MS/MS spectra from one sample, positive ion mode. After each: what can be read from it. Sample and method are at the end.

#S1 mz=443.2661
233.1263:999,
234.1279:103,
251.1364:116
Ion formula C22H36N4NaO4+; adduct and structure open. Confidence 0.97. Observed at 3.1 min.

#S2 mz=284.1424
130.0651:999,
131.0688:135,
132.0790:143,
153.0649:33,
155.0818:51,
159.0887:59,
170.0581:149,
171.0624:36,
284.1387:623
cyclo(L-Trp-L-Pro), O=C1NC(Cc2c[nH]c3ccccc23)C(=O)N2CCCC12 or a close isomer (C16H17N3O2, [M+H]+). Class: Carboxylic acids and derivatives. Confidence 0.94. Observed at 4.0 min.
Peak assignments: 130.0651 = C9H8N+; 132.0790 = C9H10N+; 155.0818 = C7H11N2O2+; 170.0581 = C11H8NO+; 284.1387 = C16H18N3O2+ (precursor)
Chance of each structure for C16H17N3O2 [M+H]+: cyclo(L-Trp-L-Pro), O=C1NC(Cc2c[nH]c3ccccc23)C(=O)N2CCCC12 94%; none of these 6%

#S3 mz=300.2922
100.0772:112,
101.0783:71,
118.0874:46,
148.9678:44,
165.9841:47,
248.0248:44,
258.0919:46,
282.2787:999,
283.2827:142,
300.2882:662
Ion C18H38NO2+, likely [M+H]+ of C18H37NO2; structure open. Confidence 1.00. Observed at 8.3 min.
Peak assignments: 100.0772 = C5H10NO+; 118.0874 = C5H12NO2+; 282.2787 = C18H36NO+ (H2O lost); 300.2882 = C18H38NO2+ (precursor)

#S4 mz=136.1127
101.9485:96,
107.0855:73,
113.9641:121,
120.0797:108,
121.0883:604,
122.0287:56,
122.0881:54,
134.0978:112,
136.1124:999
Ion formula C9H14N+; adduct and structure open. Confidence 0.92. Observed at 8.7 min.
Peak assignments: 107.0855 = C8H11+ (CH3N lost); 120.0797 = C8H10N+ (CH4 lost); 136.1124 = C9H14N+ (precursor)

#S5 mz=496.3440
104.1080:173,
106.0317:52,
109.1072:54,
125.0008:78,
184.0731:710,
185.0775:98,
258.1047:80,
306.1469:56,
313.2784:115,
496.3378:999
Level 3: LPC 16:0 | C24H50NO7P | [M+H]+. Observed at 9.1 min.
Peak assignments: 104.1080 = C5H14NO+; 125.0008 = C2H6O4P+; 496.3378 = C24H51NO7P+ (precursor)

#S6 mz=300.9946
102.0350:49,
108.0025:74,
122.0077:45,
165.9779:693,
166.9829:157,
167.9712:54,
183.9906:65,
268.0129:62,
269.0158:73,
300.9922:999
Ion C14H9N2S3+, likely [M+H]+ of C14H8N2S3; structure open. Confidence 0.90. Observed at 9.7 min.
Peak assignments: 102.0350 = C7H4N+; 165.9779 = C7H4NS2+; 300.9922 = C14H9N2S3+ (precursor)
Chance of each structure for C14H8N2S3 [M+H]+: 2-(1,3-benzothiazol-2-ylsulfanyl)-1,3-benzothiazole, c1ccc2sc(Sc3nc4ccccc4s3)nc2c1 10%; none of these 90%

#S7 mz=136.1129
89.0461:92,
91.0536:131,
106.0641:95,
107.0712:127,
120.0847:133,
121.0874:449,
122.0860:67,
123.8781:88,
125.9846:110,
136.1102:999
Ion formula C9H14N+; adduct and structure open. Confidence 1.00. Observed at 9.8 min.
Peak assignments: 91.0536 = C7H7+ (C2H7N lost); 106.0641 = C7H8N+ (C2H6 lost); 136.1102 = C9H14N+ (precursor)

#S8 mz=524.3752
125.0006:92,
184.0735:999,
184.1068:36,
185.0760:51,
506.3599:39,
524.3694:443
Ion formula C26H55NO7P+; adduct and structure open. Class: Glycerophospholipids. Confidence 1.00. Observed at 10.0 min.
Peak assignments: 125.0006 = C2H6O4P+; 524.3694 = C26H55NO7P+ (precursor)

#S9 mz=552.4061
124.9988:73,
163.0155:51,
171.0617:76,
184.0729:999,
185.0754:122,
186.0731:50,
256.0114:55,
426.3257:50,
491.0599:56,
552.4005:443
[M+H]+ of LPC 20:0, C28H58NO7P (rule-based lipid annotation). The spectrum gives chain length, not branching or attachment site. Observed at 10.2 min.
Peak assignments: 124.9988 = C2H6O4P+; 163.0155 = C5H8O4P+; 184.0729 = C5H15NO4P+; 552.4005 = C28H59NO7P+ (precursor)

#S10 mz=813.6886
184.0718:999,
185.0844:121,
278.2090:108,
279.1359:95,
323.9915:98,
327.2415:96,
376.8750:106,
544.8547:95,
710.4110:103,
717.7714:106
Fragments are those of a sphingomyelin. Mass fits SM 42:2;O2, C47H93N2O6P, as [M+H]+. Only the total of carbons and double bonds is known. Observed at 10.3 min.
Peak assignments: 184.0718 = C5H15NO4P+; 278.2090 = C17H28NO2+

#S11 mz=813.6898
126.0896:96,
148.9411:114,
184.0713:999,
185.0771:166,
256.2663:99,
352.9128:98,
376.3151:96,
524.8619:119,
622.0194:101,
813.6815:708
Level 3: SM 42:2;O2 | C47H93N2O6P | [M+H]+. Only the total of carbons and double bonds is known. Observed at 10.9 min.
Peak assignments: 126.0896 = C7H12NO+; 184.0713 = C5H15NO4P+; 813.6815 = C47H94N2O6P+ (precursor)

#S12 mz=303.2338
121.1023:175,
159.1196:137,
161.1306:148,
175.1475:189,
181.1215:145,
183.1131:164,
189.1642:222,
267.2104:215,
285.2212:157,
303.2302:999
Ion formula C20H31O2+; adduct and structure open. Confidence 1.00. Observed at 11.1 min.
Peak assignments: 121.1023 = C9H13+; 161.1306 = C12H17+; 175.1475 = C13H19+; 181.1215 = C11H17O2+; 189.1642 = C14H21+; 267.2104 = C20H27+ (2 H2O lost); 285.2212 = C20H29O+ (H2O lost); 303.2302 = C20H31O2+ (precursor)

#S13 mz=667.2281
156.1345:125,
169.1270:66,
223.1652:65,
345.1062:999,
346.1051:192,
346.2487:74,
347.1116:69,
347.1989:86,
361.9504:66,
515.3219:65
Unknown. Observed at 11.1 min.

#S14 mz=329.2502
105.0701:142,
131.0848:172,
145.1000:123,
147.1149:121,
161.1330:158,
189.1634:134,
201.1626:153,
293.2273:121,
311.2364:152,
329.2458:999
Ion formula C22H33O2+; adduct and structure open. Confidence 1.00. Observed at 11.6 min.
Peak assignments: 105.0701 = C8H9+; 131.0848 = C10H11+; 145.1000 = C11H13+; 147.1149 = C11H15+; 161.1330 = C12H17+; 189.1634 = C14H21+; 201.1626 = C15H21+; 293.2273 = C22H29+ (2 H2O lost); 311.2364 = C22H31O+ (H2O lost); 329.2458 = C22H33O2+ (precursor)

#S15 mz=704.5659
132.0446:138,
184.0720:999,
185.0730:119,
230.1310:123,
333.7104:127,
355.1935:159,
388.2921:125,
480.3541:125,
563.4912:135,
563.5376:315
Level 3: PC O-31:1 | C39H78NO7P | [M+H]+. Observed at 11.7 min.
Peak assignments: 132.0446 = C8H6NO+; 184.0720 = C5H15NO4P+; 388.2921 = C21H43NO3P+; 563.5376 = C37H71O3+

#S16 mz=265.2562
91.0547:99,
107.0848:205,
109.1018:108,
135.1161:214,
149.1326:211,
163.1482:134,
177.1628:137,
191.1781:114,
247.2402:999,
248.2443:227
Ion formula C18H33O+; adduct and structure open. Confidence 0.92. Observed at 11.9 min.
Peak assignments: 91.0547 = C7H7+; 107.0848 = C8H11+; 109.1018 = C8H13+; 135.1161 = C10H15+; 149.1326 = C11H17+; 163.1482 = C12H19+; 177.1628 = C13H21+ (C5H12O lost); 191.1781 = C14H23+ (C4H10O lost); 247.2402 = C18H31+ (H2O lost)

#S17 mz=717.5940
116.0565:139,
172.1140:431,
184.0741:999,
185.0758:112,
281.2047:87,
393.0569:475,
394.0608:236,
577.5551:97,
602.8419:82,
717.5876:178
Fragments are those of a sphingomyelin. Mass fits SM 35:1;O2, C40H81N2O6P, as [M+H]+. Observed at 12.1 min.

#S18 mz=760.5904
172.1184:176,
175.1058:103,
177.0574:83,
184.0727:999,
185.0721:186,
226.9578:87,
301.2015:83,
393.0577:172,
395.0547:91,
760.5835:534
[M+H]+ of PC 34:1, C42H82NO8P (rule-based lipid annotation). Observed at 12.1 min.
Peak assignments: 184.0727 = C5H15NO4P+; 301.2015 = C16H29O5+; 760.5835 = C42H83NO8P+ (precursor)

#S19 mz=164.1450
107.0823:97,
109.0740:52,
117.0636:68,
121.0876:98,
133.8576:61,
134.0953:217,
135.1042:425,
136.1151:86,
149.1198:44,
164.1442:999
Ion C11H18N+, likely [M+H]+ of C11H17N; structure open. Confidence 0.96. Observed at 12.4 min.
Peak assignments: 134.0953 = C9H12N+ (C2H6 lost); 164.1442 = C11H18N+ (precursor)
Chance of each structure for C11H18N [M]+: ethyl-dimethyl-(3-methylphenyl)azanium, CC[N+](C)(C)c1cccc(C)c1 12%; none of these 88%

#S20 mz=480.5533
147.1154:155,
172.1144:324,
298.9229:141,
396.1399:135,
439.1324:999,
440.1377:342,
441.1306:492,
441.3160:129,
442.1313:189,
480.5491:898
Unknown. Observed at 12.5 min.

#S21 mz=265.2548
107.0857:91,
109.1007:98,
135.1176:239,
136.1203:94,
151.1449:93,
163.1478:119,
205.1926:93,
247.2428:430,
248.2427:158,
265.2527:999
Ion formula C18H33O+; adduct and structure open. Confidence 0.95. Observed at 12.5 min.
Peak assignments: 107.0857 = C8H11+; 109.1007 = C8H13+; 135.1176 = C10H15+; 163.1478 = C12H19+; 205.1926 = C15H25+ (C3H8O lost); 247.2428 = C18H31+ (H2O lost); 265.2527 = C18H33O+ (precursor)

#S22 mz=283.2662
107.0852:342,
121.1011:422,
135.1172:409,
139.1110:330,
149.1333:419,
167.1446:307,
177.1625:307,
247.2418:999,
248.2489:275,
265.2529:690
Ion formula C18H35O2+; adduct and structure open. Confidence 1.00. Observed at 12.5 min.
Peak assignments: 107.0852 = C8H11+; 121.1011 = C9H13+; 135.1172 = C10H15+; 139.1110 = C9H15O+; 149.1333 = C11H17+; 167.1446 = C11H19O+; 247.2418 = C18H31+ (2 H2O lost); 265.2529 = C18H33O+ (H2O lost)

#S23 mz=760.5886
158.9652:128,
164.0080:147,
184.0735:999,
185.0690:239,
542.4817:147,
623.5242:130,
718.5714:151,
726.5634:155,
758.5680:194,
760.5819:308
phosphatidylcholine; PC 34:1; C42H82NO8P; [M+H]+. Sum composition; the individual chains are not resolved. Observed at 12.8 min.
Peak assignments: 718.5714 = C40H81NO7P+ (C2H2O lost); 760.5819 = C42H83NO8P+ (precursor)

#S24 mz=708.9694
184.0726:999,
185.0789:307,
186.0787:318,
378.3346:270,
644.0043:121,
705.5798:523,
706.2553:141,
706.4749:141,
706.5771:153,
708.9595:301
No annotation. Observed at 12.9 min.

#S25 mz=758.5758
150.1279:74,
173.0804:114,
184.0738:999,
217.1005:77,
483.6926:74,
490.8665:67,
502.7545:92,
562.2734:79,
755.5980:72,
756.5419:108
[M+H]+ of PC 34:2, C42H80NO8P (rule-based lipid annotation). Sum composition; the individual chains are not resolved. Observed at 13.0 min.
Peak assignments: 150.1279 = C10H16N+; 173.0804 = C8H13O4+

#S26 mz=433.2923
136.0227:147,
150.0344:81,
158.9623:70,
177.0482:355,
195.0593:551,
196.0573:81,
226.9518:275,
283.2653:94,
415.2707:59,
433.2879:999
Ion C25H41N2O2S+, likely [M+H]+ of C25H40N2O2S; structure open. Class: Benzothiazoles. Confidence 0.94. Observed at 13.3 min.
Peak assignments: 136.0227 = C7H6NS+; 177.0482 = C9H9N2S+; 195.0593 = C9H11N2OS+; 283.2653 = C18H35O2+; 433.2879 = C25H41N2O2S+ (precursor)
Chance of each structure for C25H40N2O2S [M+H]+: CCCCCCCCCCCCCCCC(=O)OCCNc1nc2ccccc2s1 (in silico) 12%; none of these 88%

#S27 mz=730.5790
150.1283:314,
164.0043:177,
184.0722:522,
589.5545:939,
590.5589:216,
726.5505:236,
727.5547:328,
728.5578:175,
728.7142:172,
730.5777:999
Ion formula C41H81NO7P+; adduct and structure open. Class: Glycerophospholipids. Confidence 0.93. Observed at 13.7 min.
Peak assignments: 150.1283 = C10H16N+; 184.0722 = C5H15NO4P+; 589.5545 = C39H73O3+; 730.5777 = C41H81NO7P+ (precursor)

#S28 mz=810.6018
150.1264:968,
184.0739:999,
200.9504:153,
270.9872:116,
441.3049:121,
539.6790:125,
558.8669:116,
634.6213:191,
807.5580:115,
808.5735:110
Level 3: PC 38:4 | C46H84NO8P | [M+H]+. Observed at 13.7 min.
Peak assignments: 150.1264 = C10H16N+; 634.6213 = C45H80N+

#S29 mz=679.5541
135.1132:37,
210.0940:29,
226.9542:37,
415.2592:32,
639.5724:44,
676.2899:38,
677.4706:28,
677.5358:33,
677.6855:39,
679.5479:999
Unknown. Observed at 13.7 min.

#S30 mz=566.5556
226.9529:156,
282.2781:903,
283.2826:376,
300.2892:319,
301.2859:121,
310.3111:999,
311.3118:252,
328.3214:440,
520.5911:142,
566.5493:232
Ion C36H72NO3+, likely [M+H]+ of C36H71NO3; structure open. Class: Fatty Acyls. Confidence 0.94. Observed at 14.0 min.
Peak assignments: 282.2781 = C18H36NO+; 300.2892 = C18H38NO2+; 301.2859 = C22H37+; 310.3111 = C20H40NO+; 328.3214 = C20H42NO2+; 566.5493 = C36H72NO3+ (precursor)
Chance of each structure for C36H71NO3 [M+H]+: CCCCCCCCCCCCCCCCCC(=O)NCCOC(=O)CCCCCCCCCCCCCCC (in silico) 8%; CCCCCCCCCCCCCCCCCC(=O)OCCNC(=O)CCCCCCCCCCCCCCC (in silico) 6%; N-hexadecanoyl-N-(2-hydroxyethyl)octadecanamide, CCCCCCCCCCCCCCCCCC(=O)N(CCO)C(=O)CCCCCCCCCCCCCCC 5%; none of these 81%

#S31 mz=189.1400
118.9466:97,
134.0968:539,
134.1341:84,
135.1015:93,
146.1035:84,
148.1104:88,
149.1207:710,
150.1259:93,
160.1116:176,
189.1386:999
Ion formula C12H17N2+; adduct and structure open. Confidence 0.99. Observed at 14.1 min.
Peak assignments: 134.0968 = C9H12N+ (C3H5N lost); 148.1104 = C10H14N+ (C2H3N lost); 160.1116 = C11H14N+ (CH3N lost); 189.1386 = C12H17N2+ (precursor)

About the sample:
Source given for the study: mixed oral bacterial isolates
Acquired on: maXis
Preparation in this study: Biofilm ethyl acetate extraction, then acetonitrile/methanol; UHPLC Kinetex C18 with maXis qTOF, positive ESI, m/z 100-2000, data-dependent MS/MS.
Material: biofilm extract
Study: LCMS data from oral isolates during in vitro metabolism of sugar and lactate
